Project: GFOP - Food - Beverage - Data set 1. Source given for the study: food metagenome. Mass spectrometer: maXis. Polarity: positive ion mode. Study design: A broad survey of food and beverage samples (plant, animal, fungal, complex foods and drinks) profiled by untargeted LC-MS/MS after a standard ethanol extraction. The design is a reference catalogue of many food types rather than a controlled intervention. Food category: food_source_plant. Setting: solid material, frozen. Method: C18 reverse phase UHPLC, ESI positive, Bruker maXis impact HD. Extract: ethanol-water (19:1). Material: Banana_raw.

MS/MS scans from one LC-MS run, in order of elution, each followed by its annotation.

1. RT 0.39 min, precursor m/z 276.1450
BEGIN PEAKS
pk 85.0289 6 (C4H5O2+)
pk 86.0980 18
pk 87.0326 15
pk 88.0410 14
pk 97.0295 9 (C5H5O2+)
pk 98.0971 6 (C6H12N+)
pk 100.0426 5
pk 112.0403 21 (C5H6NO2+)
pk 114.0571 5
pk 126.0562 6 (C6H8NO2+)
pk 127.0396 7 (C6H7O3+)
pk 128.1075 19 (C7H14NO+)
pk 132.1033 21 (C6H14NO2+)
pk 138.0558 9 (C7H8NO2+)
pk 140.1083 9 (C8H14NO+)
pk 143.0579 16
pk 144.1023 4
pk 156.0672 8 (C7H10NO3+)
pk 156.1032 3
pk 161.0691 31
pk 164.1078 6 (C10H14NO+)
pk 168.1029 9 (C9H14NO2+)
pk 169.0736 6
pk 170.1196 13 (C9H16NO2+)
pk 174.0748 5
pk 182.1178 4 (C10H16NO2+ (C2H6O4 lost))
pk 194.1180 8 (C11H16NO2+ (CH6O4 lost))
pk 210.1121 8
pk 212.1284 48 (C11H18NO3+ (CH2O2 + H2O lost))
pk 213.1314 5
pk 230.1398 100 (C11H20NO4+ (CH2O2 lost))
pk 231.1417 12
pk 258.1339 28 (C12H20NO5+ (H2O lost))
pk 276.1450 11 (precursor)
END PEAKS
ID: Composition C12H22NO6+; not identified further. Likely class: Carboxylic acids and derivatives.

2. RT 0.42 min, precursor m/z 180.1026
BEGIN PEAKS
pk 91.0560 31
pk 94.0669 7
pk 103.0569 4
pk 105.0703 6 (C8H9+ (C2H5NO2 lost))
pk 107.0488 6
pk 109.0667 4
pk 115.0550 76 (C9H7+ (CH7NO2 lost))
pk 116.0603 10
pk 117.0707 100 (C9H9+ (CH5NO2 lost))
pk 118.0724 5
pk 119.0488 13
pk 122.0618 8 (C7H8NO+ (C3H6O lost))
pk 127.0530 3
pk 131.0502 4
pk 132.0850 4
pk 133.0619 5
pk 134.0594 3
pk 135.0455 17 (C8H7O2+ (C2H7N lost))
pk 135.0831 10
pk 136.0789 3
pk 137.0615 9 (C8H9O2+ (C2H5N lost))
pk 143.0496 7
pk 145.0657 60 (C10H9O+ (H2O + NH3 lost))
pk 146.0679 4
pk 150.0545 23
pk 151.0662 10
pk 155.0592 8
pk 160.0754 8
pk 161.0588 4
pk 161.0790 6
pk 162.0558 21
pk 163.0748 56
pk 164.0728 5
pk 176.0719 7
pk 178.0864 46
pk 180.1027 11 (precursor)
END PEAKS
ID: Composition C10H14NO2+; not identified further. Likely class: Tetrahydroisoquinolines.

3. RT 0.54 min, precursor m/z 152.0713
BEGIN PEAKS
pk 79.0560 31
pk 81.0352 12
pk 89.0402 14
pk 95.0492 4 (C6H7O+ (C2H3NO lost))
pk 105.0448 12
pk 106.0661 36 (C7H8N+ (CH2O2 lost))
pk 107.0505 100 (C7H7O+ (CH3NO lost))
pk 108.0530 3
pk 109.0297 7 (C6H5O2+ (C2H5N lost))
pk 110.0382 7
pk 117.0346 4 (C8H5O+ (H2O + NH3 lost))
pk 123.0446 34 (C7H7O2+ (CH3N lost))
pk 124.0489 4
pk 134.0604 37 (C8H8NO+ (H2O lost))
pk 135.0462 6
pk 135.0661 10
pk 152.0702 4 (precursor)
END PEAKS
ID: Composition C8H10NO2+; not identified further. Likely class: Phenols.
Possible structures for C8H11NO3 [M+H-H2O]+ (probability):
Norepinephrine, NCC(O)c1ccc(O)c(O)c1, p=0.34
2-(2-amino-1-hydroxyethyl)benzene-1,4-diol, NCC(O)c1cc(O)ccc1O, p=0.03
other, p=0.63
